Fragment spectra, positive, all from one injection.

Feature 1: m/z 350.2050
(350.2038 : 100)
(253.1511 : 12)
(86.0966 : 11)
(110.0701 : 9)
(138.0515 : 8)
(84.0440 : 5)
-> Ion C16H29N3NaO4+, likely [M+Na]+ of C16H29N3O4; structure open. Eluted at 1.6 min.
Possible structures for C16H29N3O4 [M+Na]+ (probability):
12% Ile-Val-Pro, CCC(C)C(N)C(=O)NC(C(=O)N1CCCC1C(=O)O)C(C)C
7% Leu-Val-Pro, CC(C)CC(N)C(=O)NC(C(=O)N1CCCC1C(=O)O)C(C)C
3% Val-Ile-Pro, CCC(C)C(NC(=O)C(N)C(C)C)C(=O)N1CCCC1C(=O)O
3% Val-Leu-Pro, CC(C)CC(NC(=O)C(N)C(C)C)C(=O)N1CCCC1C(=O)O
75% not listed
Fragment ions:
350.2038 C16H29N3NaO4+ precursor
253.1511 C11H22N2NaO3+ (loss of C5H7NO)
86.0966 C5H12N+
84.0440 C4H6NO+

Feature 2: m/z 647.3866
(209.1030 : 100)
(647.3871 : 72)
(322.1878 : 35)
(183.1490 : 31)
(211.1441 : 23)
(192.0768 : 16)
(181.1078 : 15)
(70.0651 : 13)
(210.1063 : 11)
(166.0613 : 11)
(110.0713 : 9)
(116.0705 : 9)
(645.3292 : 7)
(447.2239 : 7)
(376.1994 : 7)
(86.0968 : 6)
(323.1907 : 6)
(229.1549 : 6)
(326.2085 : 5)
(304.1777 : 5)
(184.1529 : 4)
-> Ion C31H51N8O7+, likely [M+H]+ of C31H50N8O7; structure open. Likely class: Polypeptides. Eluted at 4.6 min.
Fragment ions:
647.3871 C31H51N8O7+ precursor
326.2085 C17H24N7+
211.1441 C11H19N2O2+
209.1030 C9H13N4O2+
192.0768 C9H10N3O2+
181.1078 C8H13N4O+
166.0613 C7H8N3O2+
116.0705 C5H10NO2+
110.0713 C5H8N3+
86.0968 C5H12N+
70.0651 C4H8N+

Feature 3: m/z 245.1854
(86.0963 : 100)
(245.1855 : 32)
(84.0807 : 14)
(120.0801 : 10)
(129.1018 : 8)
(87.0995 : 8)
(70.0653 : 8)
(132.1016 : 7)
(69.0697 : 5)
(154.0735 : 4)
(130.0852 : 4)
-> Tentative: Leucylleucine (C12H24N2O3, [M+H]+), CC(C)CC(N)C(=O)NC(CC(C)C)C(=O)O, or a close isomer. Could also be H-Leu-Ile-OH (CCC(C)C(NC(=O)C(N)CC(C)C)C(=O)O). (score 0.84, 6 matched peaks). Eluted at 1.4 min.
Fragment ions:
245.1855 C12H25N2O3+ precursor
132.1016 C6H14NO2+
129.1018 C6H13N2O+
86.0963 C5H12N+
84.0807 C5H10N+
70.0653 C4H8N+

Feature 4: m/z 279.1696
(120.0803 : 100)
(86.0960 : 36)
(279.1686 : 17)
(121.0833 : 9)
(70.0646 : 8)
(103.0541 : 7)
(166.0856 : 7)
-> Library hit: H-Phe-Leu-OH; C15H22N2O3; [M+H]+; CC(C)CC(NC(=O)C(N)Cc1ccccc1)C(=O)O. Ambiguous: H-Leu-Phe-OH (CC(C)CC(N)C(=O)NC(Cc1ccccc1)C(=O)O) fits too. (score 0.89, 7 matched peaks). Eluted at 3.8 min.
Fragment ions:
279.1686 C15H23N2O3+ precursor
103.0541 C8H7+
86.0960 C5H12N+
70.0646 C4H8N+

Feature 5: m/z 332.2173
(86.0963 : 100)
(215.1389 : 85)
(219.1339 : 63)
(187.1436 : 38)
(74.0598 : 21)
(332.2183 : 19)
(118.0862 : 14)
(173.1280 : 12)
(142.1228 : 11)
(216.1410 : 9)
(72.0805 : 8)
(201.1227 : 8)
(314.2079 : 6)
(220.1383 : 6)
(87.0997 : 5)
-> Ion C15H30N3O5+, likely [M+H]+ of C15H29N3O5; structure open. Likely class: Polypeptides. Eluted at 2.3 min.
Possible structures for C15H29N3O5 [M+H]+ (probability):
28% Ile-Thr-Val, CCC(C)C(N)C(=O)NC(C(=O)NC(C(=O)O)C(C)C)C(C)O
18% Leu-Thr-Val, CC(C)CC(N)C(=O)NC(C(=O)NC(C(=O)O)C(C)C)C(C)O
54% not listed
Fragment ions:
332.2183 C15H30N3O5+ precursor
314.2079 C15H28N3O4+ (loss of H2O)
219.1339 C9H19N2O4+
215.1389 C10H19N2O3+
201.1227 C9H17N2O3+
187.1436 C9H19N2O2+
173.1280 C8H17N2O2+
142.1228 C8H16NO+
118.0862 C5H12NO2+
86.0963 C5H12N+
74.0598 C3H8NO+
72.0805 C4H10N+

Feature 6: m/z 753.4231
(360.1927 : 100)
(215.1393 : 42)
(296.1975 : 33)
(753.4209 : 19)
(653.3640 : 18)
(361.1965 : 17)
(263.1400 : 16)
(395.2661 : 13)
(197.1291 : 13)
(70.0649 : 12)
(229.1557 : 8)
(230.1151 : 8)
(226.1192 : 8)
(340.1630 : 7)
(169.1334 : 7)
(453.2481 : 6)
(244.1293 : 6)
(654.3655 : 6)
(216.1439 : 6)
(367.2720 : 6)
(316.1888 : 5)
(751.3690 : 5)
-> Level 4: C42H53FN8O4 | [M+H]+. Eluted at 6.1 min.
Fragment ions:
753.4209 C42H54FN8O4+ precursor
226.1192 C7H17FN3O4+
215.1393 C10H19N2O3+
197.1291 C7H18FN2O3+
169.1334 C9H17N2O+
70.0649 C4H8N+

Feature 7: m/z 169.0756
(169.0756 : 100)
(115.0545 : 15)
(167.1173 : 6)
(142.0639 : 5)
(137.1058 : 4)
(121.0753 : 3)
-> Ion C11H9N2+, likely [M+H]+ of C11H8N2; structure open. Eluted at 2.9 min.
Possible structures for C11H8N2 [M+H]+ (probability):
41% Norharman, c1ccc2c(c1)[nH]c1cnccc12
14% Carboline, c1ccc2c(c1)[nH]c1ncccc12
4% 5-Carboline, c1ccc2c(c1)[nH]c1ccncc12
41% not listed
Fragment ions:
169.0756 C11H9N2+ precursor
142.0639 C10H8N+ (loss of HCN)
115.0545 C9H7+ (loss of C2H2N2)

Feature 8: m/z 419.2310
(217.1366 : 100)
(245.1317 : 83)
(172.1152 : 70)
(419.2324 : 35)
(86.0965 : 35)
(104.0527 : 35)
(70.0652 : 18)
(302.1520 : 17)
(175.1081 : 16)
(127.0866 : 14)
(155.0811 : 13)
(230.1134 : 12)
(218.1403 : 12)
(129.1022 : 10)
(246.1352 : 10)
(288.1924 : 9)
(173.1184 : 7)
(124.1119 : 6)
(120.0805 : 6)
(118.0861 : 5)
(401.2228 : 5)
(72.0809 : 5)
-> Ion C18H35N4O5S+, likely [M+H]+ of C18H34N4O5S; structure open. Eluted at 4.1 min.
Possible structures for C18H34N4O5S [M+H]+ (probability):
7% CSCCC(N)C(=O)NC(CC(C)C)C(=O)NCC(=O)NC(C(=O)O)C(C)C (in silico)
5% CCC(C)C(NC(=O)C(N)CCSC)C(=O)NCC(=O)NC(C(=O)O)C(C)C (in silico)
88% not listed
Fragment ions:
419.2324 C18H35N4O5S+ precursor
302.1520 C13H24N3O3S+
245.1317 C11H21N2O2S+
230.1134 C9H16N3O4+
217.1366 C10H21N2OS+
175.1081 C7H15N2O3+
172.1152 C9H18NS+
155.0811 C7H11N2O2+
129.1022 C6H13N2O+
127.0866 C6H11N2O+
124.1119 C8H14N+
118.0861 C5H12NO2+
104.0527 C4H10NS+
86.0965 C5H12N+
72.0809 C4H10N+
70.0652 C4H8N+

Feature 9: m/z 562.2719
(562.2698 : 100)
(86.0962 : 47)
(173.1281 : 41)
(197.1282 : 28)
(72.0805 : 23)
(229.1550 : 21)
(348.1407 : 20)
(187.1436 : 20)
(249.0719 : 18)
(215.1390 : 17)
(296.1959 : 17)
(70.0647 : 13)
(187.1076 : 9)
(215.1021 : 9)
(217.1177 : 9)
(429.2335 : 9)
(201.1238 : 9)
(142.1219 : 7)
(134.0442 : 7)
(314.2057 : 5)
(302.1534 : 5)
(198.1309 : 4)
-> Ion C23H40N5O11+, likely [M+H]+ of C23H39N5O11; structure open. Eluted at 1.8 min.
Possible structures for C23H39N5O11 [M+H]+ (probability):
17% CCC(C)C(N)C(=O)NC(C(=O)NC(C(=O)NC(CC(=O)O)C(=O)NC(CC(=O)O)C(=O)O)C(C)C)C(C)O (in silico)
83% not listed
Fragment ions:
562.2698 C23H40N5O11+ precursor
314.2057 C15H28N3O4+
302.1534 C21H20NO+
296.1959 C15H26N3O3+
249.0719 C8H13N2O7+
217.1177 C9H17N2O4+
215.1390 C10H19N2O3+
215.1021 C9H15N2O4+
197.1282 C10H17N2O2+
187.1436 C9H19N2O2+
187.1076 C8H15N2O3+
173.1281 C8H17N2O2+
142.1219 C8H16NO+
134.0442 C4H8NO4+
86.0962 C5H12N+
72.0805 C4H10N+
70.0647 C4H8N+

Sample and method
MS platform: impact
Run details: run type: medium control; medium: LB; extract: solid-phase extraction; time: 48 h
Study: Burkholderia trimethoprim LB
